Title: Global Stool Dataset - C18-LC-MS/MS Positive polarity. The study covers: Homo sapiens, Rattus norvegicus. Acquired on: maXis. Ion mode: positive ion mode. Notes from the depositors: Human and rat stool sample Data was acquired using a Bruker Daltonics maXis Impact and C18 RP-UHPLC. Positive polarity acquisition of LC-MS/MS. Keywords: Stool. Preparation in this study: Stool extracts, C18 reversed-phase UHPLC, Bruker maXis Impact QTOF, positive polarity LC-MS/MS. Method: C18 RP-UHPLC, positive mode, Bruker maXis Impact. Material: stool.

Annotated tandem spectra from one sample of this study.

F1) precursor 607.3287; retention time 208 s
5-30%: 132.1025 [C6H14NO2+],161.0926 [C6H13N2O3+],174.1303,189.0856 [C7H13N2O4+],215.1368,216.1418,240.0985,258.1072 [C10H16N3O5+],270.1436 [C12H20N3O4+],284.1592 [C13H22N3O4+],288.1548 [C12H22N3O5+] | 30-100%: 173.1280 [C8H17N2O2+],201.1227 [C9H17N2O3+],233.1493
Result: C25H47N6O11+; most likely C25H46N6O11 as [M+H]+. No structure assigned. Likely class: Carboxylic acids and derivatives.

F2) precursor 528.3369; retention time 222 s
0-5%: 129.1006,201.1224,209.1661,211.1442 [C11H19N2O2+],229.1532,326.2425 | 5-30%: 183.1470,186.1681,204.1044,214.1613,316.1863 [C14H26N3O5+] | 30-100%: 185.1644 [C10H21N2O+],203.1021 [C8H15N2O4+],213.1587 [C11H21N2O2+]
Result: C25H46N5O7+; most likely C25H45N5O7 as [M+H]+. No structure assigned. Likely class: Polypeptides.
Chance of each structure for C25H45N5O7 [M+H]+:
CC(C)CC(NC(=O)C(N)C(C)C)C(=O)NC(CC(C)C)C(=O)N1CCCC1C(=O)NC(CO)C(=O)O, p=0.11
none of these, p=0.89

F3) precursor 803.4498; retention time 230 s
5-30%: 313.1914,579.3477,698.4077 [C32H56N7O10+],702.3987 [C31H56N7O11+] | 30-100%: 215.1375 [C10H19N2O3+],294.1791,312.1906,395.2290,413.2364,466.2640,484.2768 [C22H38N5O7+],567.3140,585.3188,803.4471 [precursor]
Result: C35H63N8O13+; most likely C35H62N8O13 as [M+H]+. No structure assigned. Likely class: Polypeptides.

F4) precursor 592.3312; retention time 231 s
5-30%: 120.0794,157.0975 [C7H13N2O2+],167.0824,171.1121 [C8H15N2O2+],185.0922 [C8H13N2O3+],186.0917 [C12H12NO+],187.1055,199.1817,213.1585 [C11H21N2O2+],227.1743 [C12H23N2O2+],280.1353,366.1641 [C17H24N3O6+],367.1672 | 30-100%: 279.1332 [C14H19N2O4+]
Result: C29H46N5O8+; most likely C29H45N5O8 as [M+H]+. No structure assigned. Likely class: Polypeptides.
Chance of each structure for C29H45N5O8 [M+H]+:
CCC(C)C(N)C(=O)NC(C(=O)NC(CO)C(=O)N1CCCC1C(=O)NC(Cc1ccc(O)cc1)C(=O)O)C(C)CC (in silico), p=0.05
CC(C)CC(N)C(=O)NC(CC(C)C)C(=O)NC(CO)C(=O)N1CCCC1C(=O)NC(Cc1ccc(O)cc1)C(=O)O (in silico), p=0.04
CCC(C)C(NC(=O)C(N)CC(C)C)C(=O)NC(CO)C(=O)N1CCCC1C(=O)NC(Cc1ccc(O)cc1)C(=O)O (in silico), p=0.03
none of these, p=0.88

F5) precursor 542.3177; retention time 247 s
0-5%: 136.0746,155.0813,183.1481 [C10H19N2O+],202.0899,203.1184,314.1664,342.2368 | 5-30%: 173.0914 [C7H13N2O3+],183.0739,201.0865 [C8H13N2O4+],230.1567 | 30-100%: 229.1540 [C11H21N2O3+]
Result: C25H44N5O8+; most likely C25H43N5O8 as [M+H]+. No structure assigned. Likely class: Polypeptides.

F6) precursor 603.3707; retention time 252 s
5-30%: 171.0757 [C7H11N2O3+],189.0857 [C7H13N2O4+],201.1225 [C9H17N2O3+],245.1866 [C12H25N2O3+],284.1588 [C13H22N3O4+],359.1921 [C15H27N4O6+],454.2647 [C21H36N5O6+] | 30-100%: 143.1176 [C7H15N2O+],171.1122 [C8H15N2O2+],173.1280 [C8H17N2O2+],254.1495 [C12H20N3O3+],272.1587 [C12H22N3O4+],323.1708,341.1807
Result: C27H51N6O9+; most likely C27H50N6O9 as [M+H]+. No structure assigned. Likely class: Carboxylic acids and derivatives.

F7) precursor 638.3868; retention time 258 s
0-5%: 141.1006,169.0960,187.1252,312.1745,426.2786 | 5-30%: 183.1486 [C10H19N2O+],211.1439 [C11H19N2O2+],214.1179 [C9H16N3O3+],216.1405,311.1704,424.2543 [C20H34N5O5+],425.2744 [C21H37N4O5+] | 30-100%: 186.1232 [C8H16N3O2+],215.1385 [C10H19N2O3+]
Result: C30H52N7O8+; most likely C30H51N7O8 as [M+H]+. No structure assigned. Likely class: Polypeptides.

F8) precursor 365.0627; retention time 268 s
0-5%: 96.0445,109.0520,183.0337,323.0504,347.0520 | 5-30%: 142.0293,165.0235 [C8H7NOS+•],182.0265 [C8H8NO2S+],184.0419 [C8H10NO2S+] | 30-100%: 140.0163 [C6H6NOS+],141.0236 [C6H7NOS+•]
Result: C16H17N2O4S2+; most likely C16H16N2O4S2 as [M+H]+. No structure assigned. Likely class: Benzene and substituted derivatives.
Chance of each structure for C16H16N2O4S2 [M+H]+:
CC(=O)Nc1ccc(O)c(SSc2cc(NC(C)=O)ccc2O)c1, p=0.30
CC(=O)Nc1ccc(SSc2ccc(NC(C)=O)c(O)c2)cc1O (in silico), p=0.07
none of these, p=0.63

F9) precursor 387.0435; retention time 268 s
5-30%: 110.0737,130.0884,131.0673,136.0761 [C8H10NO+],140.0168 [C6H6NOS+],143.1191,160.0782,202.0836 [C10H13NNaO2+],206.0253 [C10H8NO2S+],223.0260 | 30-100%: 180.1031,204.0079,205.0158,387.0433 [precursor]
Result: Composition C16H16N2NaO4S2+; not identified further. Likely class: Benzene and substituted derivatives. This ion alone may not settle the call.

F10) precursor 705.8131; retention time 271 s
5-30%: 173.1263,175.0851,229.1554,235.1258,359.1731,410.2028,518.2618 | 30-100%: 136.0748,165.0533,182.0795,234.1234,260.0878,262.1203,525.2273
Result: No annotation.

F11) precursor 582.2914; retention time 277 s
5-30%: 159.0901,180.1006 [C10H14NO2+],215.1371,229.1538 [C11H21N2O3+],245.0929 [C16H11N3+•],250.1618,307.1460,316.1301 | 30-100%: 136.0748 [C8H10NO+],188.0704 [C11H10NO2+],205.0968 [C11H13N2O2+],249.1592 [C14H21N2O2+],277.1540 [C15H21N2O3+],306.1446 [C15H20N3O4+]
Result: C30H40N5O7+; most likely C30H39N5O7 as [M+H]+. No structure assigned. Likely class: Polypeptides.
Chance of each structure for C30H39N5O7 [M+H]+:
CCC(C)C(NC(=O)C(N)Cc1ccc(O)cc1)C(=O)NC(C(=O)NC(Cc1c[nH]c2ccccc12)C(=O)O)C(C)O (in silico), p=0.09
CC(C)CC(NC(=O)C(N)Cc1ccc(O)cc1)C(=O)NC(C(=O)NC(Cc1c[nH]c2ccccc12)C(=O)O)C(C)O (in silico), p=0.06
none of these, p=0.85

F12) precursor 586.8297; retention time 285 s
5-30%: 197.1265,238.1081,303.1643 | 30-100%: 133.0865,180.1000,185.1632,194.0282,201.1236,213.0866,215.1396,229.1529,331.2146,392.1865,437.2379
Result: No confident match or formula.

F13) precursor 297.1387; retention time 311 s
5-30%: 116.0493,166.0648,221.0614,222.0708 [C15H9FN+ loss of C3H9NO],235.0780,242.0962 [C15H13FNO+ loss of C3H5N],246.0721,263.1042,279.1280 [C18H16FN2+ loss of H2O] | 30-100%: 109.0441 [C7H6F+ fluorobenzyl],227.0748 [C14H10FNO+•],234.0708 [C16H9FN+ loss of C2H9NO],247.0788 [C17H10FN+•],262.1012 [C18H13FN+ loss of H2O + NH3]
Result: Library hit: Didesmethyl-citalopram; C18H17FN2O; [M+H]+; N#Cc1ccc2c(c1)COC2(CCCN)c1ccc(F)cc1. Isomers are not excluded.

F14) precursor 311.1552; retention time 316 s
5-30%: 116.0495,166.0639 [C12H8N+],221.0633 [C15H8FN+•],222.0694 [C15H9FN+ loss of C4H11NO],227.0725 [C14H10FNO+•],235.0794,242.0954 [C15H13FNO+ loss of C4H7N],263.1047,293.1434 [C19H18FN2+ loss of H2O],311.1537 [precursor] | 30-100%: 109.0446 [C7H6F+],234.0706 [C16H9FN+ loss of C3H11NO],247.0781 [C17H10FN+•],262.1022 [C18H13FN+ loss of CH7NO]
Result: Formula C19H19FN2O, ion [M+H]+. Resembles N-desmethyl-citalopram (CNCCCC1(c2ccc(F)cc2)OCc2cc(C#N)ccc21) but not peak for peak; possibly an isomer.

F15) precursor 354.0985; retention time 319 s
5-30%: 115.0528,123.0428 [C7H7O2+],133.0655,147.0449,151.0988 [C9H13NO+•],152.1043,171.0425 [C11H7O2+],190.0561,191.0600,275.1429,354.0983 [precursor] | 30-100%: 161.0605,189.0529 [C11H9O3+],274.1414 [C16H20NO3+ loss of SO3]
Result: C16H20NO6S+; most likely C16H19NO6S as [M+H]+. No structure assigned.
Chance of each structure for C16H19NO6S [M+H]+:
O=C(C=CC=Cc1ccc(O)c(OS(=O)(=O)O)c1)N1CCCCC1 (in silico), p=0.08
O=C(C=CC=Cc1ccc(OS(=O)(=O)O)c(O)c1)N1CCCCC1 (in silico), p=0.07
none of these, p=0.85

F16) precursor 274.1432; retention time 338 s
5-30%: 105.0697 [C8H9+],115.0543 [C9H7+],123.0439 [C7H7O2+],133.0644 [C9H9O+],143.0481 [C10H7O+],147.0432 [C9H7O2+],151.0987,152.1056 [C9H14NO+],162.0612,171.0435 [C11H7O2+],190.0567,274.1418 [precursor] | 30-100%: 161.0591 [C10H9O2+],189.0535 [C11H9O3+ loss of C5H11N]
Result: Composition C16H20NO3+; not identified further.

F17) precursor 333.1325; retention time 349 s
5-30%: 119.0869,173.0596 [C11H9O2+],181.0496 [C9H9O4+],199.0734,205.0450,213.1246,242.1250,255.1359 [C17H19O2+ loss of CH2O4],270.1178,315.1209 [C18H19O5+ loss of H2O],315.1610 | 30-100%: 241.1224 [C16H17O2+ loss of C2H4O4],269.1172 [C17H17O3+ loss of CH2O2 + H2O],287.1279 [C17H19O4+ loss of CH2O2]
Result: Composition C18H21O6+; not identified further.

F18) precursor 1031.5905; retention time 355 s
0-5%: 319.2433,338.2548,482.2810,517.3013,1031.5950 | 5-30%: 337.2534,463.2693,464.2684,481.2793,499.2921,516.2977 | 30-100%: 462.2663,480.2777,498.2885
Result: Composition C52H91N2O14S2+; not identified further. Likely class: Steroids and steroid derivatives.

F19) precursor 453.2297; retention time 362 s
5-30%: 107.0828,133.1012 [C10H13+],161.1309,259.1673 [C17H23O2+],261.1849 [C17H25O2+] | 30-100%: 119.0859 [C9H11+],131.0847 [C10H11+],145.0998 [C11H13+],147.1165 [C11H15+],211.1478 [C16H19+],213.1616,247.1692 [C16H23O2+],355.2619 [C24H35O2+ loss of H2O4S],356.2659
Result: Composition C24H37O6S+; not identified further. Likely class: Steroids and steroid derivatives.
Chance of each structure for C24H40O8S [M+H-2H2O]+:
Cholic acid 3-sulfate, CC(CCC(=O)O)C1CCC2C3C(O)CC4CC(OS(=O)(=O)O)CCC4(C)C3CC(O)C12C, p=0.20
none of these, p=0.80

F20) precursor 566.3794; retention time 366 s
5-30%: 113.0691,159.0768 [C6H11N2O3+],209.1308 [C16H17+],213.1623 [C16H21+],227.1427 [C16H19O+],241.1179 [C11H17N2O4+],319.2386,338.2544,496.3208,512.3472 [C30H46N3O4+ loss of 3 H2O],513.3405 [C26H47N3O7+•],566.3746 [precursor] | 30-100%: 337.2520,495.3189 [C30H43N2O4+ loss of H9NO3]
Result: Level 3: C30H51N3O7 | [M+H]+ | Citrulline-CA or isomer | CC(CCC(=O)NC(CCCNC(N)=O)C(=O)O)C1CCC2C3C(O)CC4CC(O)CCC4(C)C3CC(O)C12C

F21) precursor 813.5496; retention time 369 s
0-5%: 211.1468,229.1572,325.2520 [C23H33O+] | 5-30%: 335.2364 [C24H31O+],336.2403,354.2504,371.3175,372.2595,390.2716,408.2791 | 30-100%: 353.2470 [C24H33O2+],371.2570 [C24H35O3+],389.2671 [C24H37O4+],407.2780 [C24H39O5+]
Result: Composition C48H77O10+; not identified further. Likely class: Steroids and steroid derivatives.

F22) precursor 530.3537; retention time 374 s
5-30%: 145.0984,175.1449,209.1294,337.2454,447.2351,466.3428,483.2622,513.3510 [C28H48N3NaO4+•],514.3461 | 30-100%: 110.0701,156.0751,494.3326,512.3425 [C28H47N3NaO4+ loss of H2O],530.3544 [precursor]
Result: Formula C28H49N3O5 ([M+Na]+), rings plus double bonds: 6. No structure assigned.

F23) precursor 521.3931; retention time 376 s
5-30%: 180.1008 [C10H14NO2+],201.1651,337.2500,339.2670,486.3747,487.3862,505.3831 | 30-100%: 129.1008 [C6H13N2O+],130.0857 [C6H12NO2+],147.1123 [C6H15N2O2+],485.3700 [C30H49N2O3+ loss of 2 H2O],503.3815 [C30H51N2O4+ loss of H2O],504.3850,521.3927 [precursor]
Result: Lys-DCA, CC(CCC(=O)NC(CCCCN)C(=O)O)C1CCC2C3CCC4CC(O)CCC4(C)C3CC(O)C12C or a close isomer (C30H52N2O5, [M+H]+). Likely class: Steroids and steroid derivatives.
Chance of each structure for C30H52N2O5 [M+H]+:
Lys-DCA, CC(CCC(=O)NC(CCCCN)C(=O)O)C1CCC2C3CCC4CC(O)CCC4(C)C3CC(O)C12C, p=0.14
CC(CCC(=O)NCCCCC(N)C(=O)O)C1CCC2C3CCC4CC(O)CCC4(C)C3CC(O)C12C, p=0.03
none of these, p=0.83

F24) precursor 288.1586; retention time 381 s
0-5%: 138.0635 | 5-30%: 115.0538 [C9H7+],143.0485 [C10H7O+],144.0546,152.1059 [C9H14NO+],160.0511 [C10H8O2+•],161.0585 [C10H9O2+],171.0435 [C11H7O2+],175.0759,188.0459,204.0734,288.1583 [precursor] | 30-100%: 137.0596 [C8H9O2+],203.0697 [C12H11O3+ loss of C5H11N]
Result: Composition C17H22NO3+; not identified further. Likely class: Phenols.

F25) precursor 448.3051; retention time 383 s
5-30%: 145.1015 [C11H13+],157.1021,166.0869,201.1615,414.2918 | 30-100%: 199.1461,213.1613,227.1423 [C16H19O+],227.1803,319.2417 [C24H31+],320.2467,337.2501 [C24H33O+],343.1665,412.2856 [C26H38NO3+ loss of 2 H2O]
Result: Composition C26H42NO5+; not identified further. Likely class: Steroids and steroid derivatives.

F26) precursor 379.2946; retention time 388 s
5-30%: 143.0852 [C11H11+],163.0741 [C10H11O2+],175.1117 [C12H15O+],185.0954 [C13H13O+],227.1782 | 30-100%: 147.0806 [C10H11O+],151.0755 [C9H11O2+],175.0740 [C11H11O2+],203.1074,245.1895 [C17H25O+],255.1743,273.1841,344.2578 [C22H34NO2+ loss of H2O + NH3],361.2843 [C22H37N2O2+ loss of H2O]
Result: Ion formula probably C22H39N2O3+.

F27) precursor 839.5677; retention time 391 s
0-5%: 354.2545,355.2638,373.2719,432.1990,450.2912,591.3229 | 5-30%: 432.2798,433.2840,447.2703,448.2770,449.2872 | 30-100%: 429.2633 [C26H37O5+],430.2655,431.2771
Result: Composition C48H80NaO10+; not identified further. Likely class: Steroids and steroid derivatives.

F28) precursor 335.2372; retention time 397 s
5-30%: 157.1018,171.1160 [C13H15+],194.1074 [C15H14+•],223.1462 [C17H19+],228.1427,235.1468 [C18H19+],248.1561 [C19H20+•],267.1808,291.2108 [C22H27+ loss of C2H4O],317.2248 [C24H29+ loss of H2O],335.2365 [precursor] | 30-100%: 183.1158 [C14H15+],209.1316 [C16H17+],227.1448
Result: Composition C24H31O+; not identified further.

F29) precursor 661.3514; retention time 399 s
5-30%: 140.0157 [C6H6NOS+],225.0689,254.0479 [C11H12NO4S+],272.0753,295.2051,319.2414,338.2548,608.3220 [C32H50NO8S+ loss of C3H3N],625.3287 [C35H49N2O6S+ loss of 2 H2O] | 30-100%: 182.0262 [C8H8NO2S+],208.0423 [C10H10NO2S+],271.0742,337.2515,607.3203 [C35H47N2O5S+ loss of 3 H2O]
Result: C35H53N2O8S+; most likely C35H52N2O8S as [M+H]+. No structure assigned. Likely class: Steroids and steroid derivatives.
Chance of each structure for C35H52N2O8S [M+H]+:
CC(=O)Nc1ccc(O)c(SCC(NC(=O)CCC(C)C2CCC3C4C(O)CC5CC(O)CCC5(C)C4CC(O)C23C)C(=O)O)c1 (in silico), p=0.22
none of these, p=0.78

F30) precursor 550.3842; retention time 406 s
5-30%: 135.1161 [C10H15+],161.1316 [C12H17+],175.1475 [C13H19+],189.1630 [C14H21+],201.1615,241.1170 [C11H17N2O4+],321.2567,493.1948,498.3401,511.2022 | 30-100%: 159.0760 [C6H11N2O3+],339.2670 [C24H35O+],413.2333,497.3354 [C30H45N2O4+ loss of 2 H2O + NH3]
Result: Tentative: Citrulline-UDCA (C30H51N3O6, [M+H]+), CC(CCC(=O)NC(CCCNC(N)=O)C(=O)O)C1CCC2C3C(O)CC4CC(O)CCC4(C)C3CCC12C, or a close isomer. The isomer Citrulline-HDCA (CC(CCC(=O)NC(CCCNC(N)=O)C(=O)O)C1CCC2C3CC(O)C4CC(O)CCC4(C)C3CCC12C) fits about as well.

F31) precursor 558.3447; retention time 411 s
5-30%: 126.0208 [C2H8NO3S+],145.1009 [C11H13+],159.1159 [C12H15+],199.1488 [C15H19+],213.1624 [C16H21+],227.1781 [C17H23+],241.1939 [C18H25+],250.1096 [C10H20NO4S+],253.1926,255.2099 [C19H27+],380.3017 | 30-100%: 379.2977 [C27H39O+],504.3123 [C29H46NO4S+ loss of 3 H2O],505.3141
Result: C29H52NO7S+; most likely C29H51NO7S as [M+H]+. No structure assigned. Likely class: Steroids and steroid derivatives.
Chance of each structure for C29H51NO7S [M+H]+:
CC(CCCC(C)C1CCC2C3C(O)CC4CC(O)CCC4(C)C3CC(O)C12C)C(=O)NCCS(=O)(=O)O, p=0.44
none of these, p=0.56

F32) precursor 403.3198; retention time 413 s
5-30%: 161.1312 [C12H17+],171.1169 [C13H15+],175.1473 [C13H19+],185.1307 [C14H17+],187.1483 [C14H19+],199.1488,253.1931,255.2098 [C19H27+] | 30-100%: 145.1002 [C11H13+],147.1167 [C11H15+],159.1163 [C12H15+],213.1632 [C16H21+],227.1785 [C17H23+],385.3093 [C26H41O2+ loss of H2O]
Result: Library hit: CC(CCC(O)CCO)C1CCC2C3C(O)CC4CC(O)CCC4(C)C3CC(O)C12C; C26H46O5; [M+H-2H2O]+. Regioisomers cannot be ruled out by MS2. Class: Steroids and steroid derivatives.

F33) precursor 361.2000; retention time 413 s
5-30%: 123.0453,147.0795 [C10H11O+],187.0739 [C12H11O2+],270.1198,343.1888 [C21H27O4+ loss of H2O] | 30-100%: 191.1060 [C12H15O2+],199.0735 [C13H11O2+],229.1228 [C15H17O2+],241.1212 [C16H17O2+],242.1235,269.1164,287.1276 [C17H19O4+ loss of C4H10O],297.1826 [C20H25O2+ loss of CH2O2 + H2O],325.1795 [C21H25O3+ loss of 2 H2O]
Result: C21H29O5+; most likely C21H28O5 as [M+H]+. No structure assigned.
Chance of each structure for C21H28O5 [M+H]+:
CCCC(O)Cc1cc(O)c2c(c1)OC(C)(C)C1CCC(C(=O)O)=CC21, p=0.09
CCCCC(O)c1cc(O)c2c(c1)OC(C)(C)C1CCC(C(=O)O)=CC21, p=0.06
C=C(C)C1CCC(C(=O)O)=CC1c1c(O)cc(CCC(O)CC)cc1O, p=0.04
CCC(O)CCc1cc(O)c2c(c1)OC(C)(C)C1CCC(C(=O)O)=CC21 (in silico), p=0.04
none of these, p=0.77
